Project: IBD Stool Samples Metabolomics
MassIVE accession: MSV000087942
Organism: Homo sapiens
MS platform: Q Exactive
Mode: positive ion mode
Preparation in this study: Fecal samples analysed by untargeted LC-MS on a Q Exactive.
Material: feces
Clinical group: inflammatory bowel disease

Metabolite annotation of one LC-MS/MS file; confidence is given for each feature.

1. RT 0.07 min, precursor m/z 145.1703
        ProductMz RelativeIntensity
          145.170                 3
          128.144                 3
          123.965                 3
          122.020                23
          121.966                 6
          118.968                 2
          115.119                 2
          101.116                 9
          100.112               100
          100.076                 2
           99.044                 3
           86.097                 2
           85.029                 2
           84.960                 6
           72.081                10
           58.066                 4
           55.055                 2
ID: C8H21N2+; most likely C8H20N2 as [M+H]+. No structure assigned. Likely class: Organonitrogen compounds.
Fragment ions: 58.066 C3H8N+ loss of C5H13N; 72.081 C4H10N+ loss of C4H11N; 100.112 C6H14N+ loss of C2H7N; 145.170 precursor
Possible structures for C8H20N2 [M+H]+ (probability): N,N'-diethylbutane-1,4-diamine, CCNCCCCNCC (32%); other (68%)

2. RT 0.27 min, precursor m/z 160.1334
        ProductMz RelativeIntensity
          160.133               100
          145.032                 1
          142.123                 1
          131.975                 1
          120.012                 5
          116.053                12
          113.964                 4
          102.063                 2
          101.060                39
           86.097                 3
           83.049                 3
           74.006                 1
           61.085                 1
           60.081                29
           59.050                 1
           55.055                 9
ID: Best ion formula, uncertain: C8H18NO2+.
Fragment ions: 55.055 C4H7+; 60.081 C3H10N+; 83.049 C5H7O+ loss of C3H11NO; 86.097 C5H12N+ loss of C3H6O2; 101.060 C5H9O2+ loss of C3H9N; 160.133 precursor

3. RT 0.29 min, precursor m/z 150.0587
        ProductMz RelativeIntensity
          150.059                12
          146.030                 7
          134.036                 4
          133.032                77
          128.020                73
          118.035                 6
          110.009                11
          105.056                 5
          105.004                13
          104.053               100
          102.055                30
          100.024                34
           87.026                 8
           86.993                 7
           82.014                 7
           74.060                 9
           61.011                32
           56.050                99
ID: [M+H]+ of C5H11NO2S: Methionine, CSCCC(N)C(=O)O. Likely class: Carboxylic acids and derivatives.
Fragment ions: 56.050 C3H6N+ loss of C2H6O2S; 61.011 C2H5S+ loss of C3H7NO2; 74.060 C3H8NO+ loss of C2H4OS; 87.026 C4H7S+ loss of CH5NO2; 102.055 C4H8NO2+ loss of CH4S; 104.053 C4H10NS+ loss of CH2O2; 133.032 C5H9O2S+ loss of NH3; 150.059 precursor
Possible structures for C5H11NO2S [M+H]+ (probability): Methionine, CSCCC(N)C(=O)O (92%); other (8%)

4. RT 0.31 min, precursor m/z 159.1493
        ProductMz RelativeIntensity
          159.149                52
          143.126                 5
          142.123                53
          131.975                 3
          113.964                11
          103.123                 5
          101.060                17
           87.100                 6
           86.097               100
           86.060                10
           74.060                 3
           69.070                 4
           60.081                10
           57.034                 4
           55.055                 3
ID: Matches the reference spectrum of C3:0 Cadaverine. Formula C8H18N2O, ion [M+H]+, structure CCC(=O)NCCCCCN.
Fragment ions: 57.034 C3H5O+; 60.081 C3H10N+ loss of C5H9NO; 69.070 C5H9+ loss of C3H10N2O; 74.060 C3H8NO+ loss of C5H11N; 86.060 C4H8NO+ (piece *CNC(=O)CC); 86.097 C5H12N+ (piece *CCCCCN); 103.123 C5H15N2+ (piece *NCCCCCN); 142.123 C8H16NO+ loss of NH3; 159.149 precursor

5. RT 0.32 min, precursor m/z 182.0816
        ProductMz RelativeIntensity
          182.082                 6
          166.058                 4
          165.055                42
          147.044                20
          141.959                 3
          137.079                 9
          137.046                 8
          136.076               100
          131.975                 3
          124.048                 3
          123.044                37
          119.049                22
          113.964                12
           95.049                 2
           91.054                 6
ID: Level 2: Tyrosine | C9H11NO3 | [M+H]+ | NC(Cc1ccc(O)cc1)C(=O)O.
Fragment ions: 91.054 C7H7+ loss of C2H5NO3; 95.049 C6H7O+ loss of C3H5NO2; 119.049 C8H7O+ loss of CH5NO2; 123.044 C7H7O2+ loss of C2H5NO; 136.076 C8H10NO+ loss of CH2O2; 147.044 C9H7O2+ loss of H2O + NH3; 165.055 C9H9O3+ loss of NH3; 182.082 precursor

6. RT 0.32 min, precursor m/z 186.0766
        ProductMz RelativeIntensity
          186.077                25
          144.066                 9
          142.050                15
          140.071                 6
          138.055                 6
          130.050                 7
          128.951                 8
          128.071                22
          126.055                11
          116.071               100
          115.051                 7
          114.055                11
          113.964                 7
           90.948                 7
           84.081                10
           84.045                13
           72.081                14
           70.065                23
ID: The ion is C8H12NO4+. Likely class: Carboxylic acids and derivatives.
Fragment ions: 70.065 C4H8N+; 72.081 C4H10N+; 84.045 C4H6NO+; 84.081 C5H10N+; 114.055 C5H8NO2+ loss of C3H4O2; 116.071 C5H10NO2+ loss of C3H2O2; 126.055 C6H8NO2+ loss of C2H4O2; 128.071 C6H10NO2+ loss of C2H2O2; 130.050 C5H8NO3+ loss of C3H4O; 138.055 C7H8NO2+ loss of CH4O2; 140.071 C7H10NO2+ loss of CH2O2; 142.050 C6H8NO3+ loss of C2H4O; 144.066 C6H10NO3+ loss of C2H2O; 186.077 precursor

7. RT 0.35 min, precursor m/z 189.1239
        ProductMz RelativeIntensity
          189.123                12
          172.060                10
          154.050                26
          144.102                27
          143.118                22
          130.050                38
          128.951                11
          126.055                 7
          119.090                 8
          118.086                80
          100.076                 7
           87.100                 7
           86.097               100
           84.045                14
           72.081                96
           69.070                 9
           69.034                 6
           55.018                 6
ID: C8H17N2O3+; most likely C8H16N2O3 as [M+H]+. No structure assigned. Likely class: Carboxylic acids and derivatives.
Fragment ions: 55.018 C3H3O+; 69.034 C4H5O+; 69.070 C5H9+; 72.081 C4H10N+; 84.045 C4H6NO+; 86.097 C5H12N+; 100.076 C5H10NO+ loss of C3H7NO2; 118.086 C5H12NO2+ loss of C3H5NO; 126.055 C6H8NO2+ loss of C2H9NO; 130.050 C5H8NO3+ loss of C3H9N; 143.118 C7H15N2O+ loss of CH2O2; 144.102 C7H14NO2+ loss of CH3NO; 189.123 precursor
Possible structures for C8H16N2O3 [M+H]+ (probability): Ala-Val, CC(N)C(=O)NC(C(=O)O)C(C)C (15%); 2-(3-aminopropanoylamino)-3-methylbutanoic acid, CC(C)C(NC(=O)CCN)C(=O)O (4%); other (81%)

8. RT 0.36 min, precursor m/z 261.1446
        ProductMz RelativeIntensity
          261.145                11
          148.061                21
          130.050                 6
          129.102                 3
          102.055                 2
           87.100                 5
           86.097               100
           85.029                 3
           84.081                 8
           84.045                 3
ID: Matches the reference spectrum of Leu-Glu. Formula C11H20N2O5, ion [M+H]+, structure CC(C)CC(N)C(=O)NC(CCC(=O)O)C(=O)O. Regioisomers cannot be ruled out by MS2. Belongs to Organic acids and derivatives / Carboxylic acids and derivatives.
Fragment ions: 84.045 C4H6NO+; 84.081 C5H10N+; 85.029 C4H5O2+; 86.097 C5H12N+; 102.055 C4H8NO2+; 129.102 C6H13N2O+; 130.050 C5H8NO3+; 148.061 C5H10NO4+; 261.145 precursor

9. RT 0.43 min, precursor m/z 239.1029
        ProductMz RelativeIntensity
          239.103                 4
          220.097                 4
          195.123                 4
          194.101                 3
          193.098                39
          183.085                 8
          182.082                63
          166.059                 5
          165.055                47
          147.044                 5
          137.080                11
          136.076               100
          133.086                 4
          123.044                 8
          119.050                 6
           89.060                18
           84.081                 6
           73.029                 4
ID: [M+H]+ of Gly-Tyr (C11H14N2O4); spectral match. NCC(=O)NC(Cc1ccc(O)cc1)C(=O)O. Belongs to Carboxylic acids and derivatives.
Fragment ions: 84.081 C5H10N+; 119.050 C8H7O+; 123.044 C7H7O2+; 136.076 C8H10NO+ tyrosine immonium; 147.044 C9H7O2+ loss of C2H8N2O2; 165.055 C9H9O3+ (piece *C(Cc1ccc(O)cc1)C(=O)O); 182.082 C9H12NO3+ (piece *NC(Cc1ccc(O)cc1)C(=O)O); 193.098 C10H13N2O2+ loss of CH2O2; 239.103 precursor

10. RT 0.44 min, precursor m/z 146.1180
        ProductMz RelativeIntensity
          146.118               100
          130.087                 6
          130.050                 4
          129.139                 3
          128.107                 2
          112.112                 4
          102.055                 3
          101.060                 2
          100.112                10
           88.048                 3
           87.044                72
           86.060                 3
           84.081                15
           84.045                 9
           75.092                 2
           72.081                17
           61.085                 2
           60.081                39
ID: The ion is C7H16NO2+.
Fragment ions: 60.081 C3H10N+ loss of C4H6O2; 72.081 C4H10N+ loss of C3H6O2; 84.045 C4H6NO+ loss of C3H10O; 84.081 C5H10N+ loss of C2H6O2; 86.060 C4H8NO+ loss of C3H8O; 87.044 C4H7O2+ loss of C3H9N; 100.112 C6H14N+ loss of CH2O2; 102.055 C4H8NO2+ loss of C3H8; 130.087 C6H12NO2+ loss of CH4; 146.118 precursor

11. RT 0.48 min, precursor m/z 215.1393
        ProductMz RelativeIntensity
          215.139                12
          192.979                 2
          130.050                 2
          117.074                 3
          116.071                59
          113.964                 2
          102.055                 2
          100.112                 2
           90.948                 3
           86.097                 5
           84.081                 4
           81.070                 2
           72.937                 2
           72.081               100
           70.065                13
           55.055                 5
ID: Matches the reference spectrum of Valylproline. Formula C10H18N2O3, ion [M+H]+, structure CC(C)C(N)C(=O)N1CCCC1C(=O)O.
Fragment ions: 55.055 C4H7+; 70.065 C4H8N+ pyrrolinium (proline/pyrrolidine immonium); 72.081 C4H10N+ valine immonium; 84.081 C5H10N+; 86.097 C5H12N+; 116.071 C5H10NO2+ (piece *N1CCCC1C(=O)O); 215.139 precursor

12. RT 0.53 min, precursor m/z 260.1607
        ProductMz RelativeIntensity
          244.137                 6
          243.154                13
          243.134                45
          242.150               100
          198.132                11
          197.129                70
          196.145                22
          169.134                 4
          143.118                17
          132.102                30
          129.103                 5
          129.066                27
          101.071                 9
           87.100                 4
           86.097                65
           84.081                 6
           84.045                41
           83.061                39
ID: C11H22N3O4+; most likely C11H21N3O4 as [M+H]+. No structure assigned. Likely class: Carboxylic acids and derivatives.
Fragment ions: 83.061 C4H7N2+; 84.045 C4H6NO+; 84.081 C5H10N+; 86.097 C5H12N+; 101.071 C4H9N2O+; 129.066 C5H9N2O2+; 129.103 C6H13N2O+; 132.102 C6H14NO2+; 143.118 C7H15N2O+; 169.134 C9H17N2O+ loss of C2H5NO3; 196.145 C10H18N3O+ loss of CH2O2 + H2O; 197.129 C10H17N2O2+ loss of CH5NO2; 242.150 C11H20N3O3+ loss of H2O; 243.134 C11H19N2O4+ loss of NH3
Possible structures for C11H21N3O4 [M+H]+ (probability): Gln-Ile, CCC(C)C(NC(=O)C(N)CCC(N)=O)C(=O)O (10%); Gln-Leu, CC(C)CC(NC(=O)C(N)CCC(N)=O)C(=O)O (6%); other (84%)
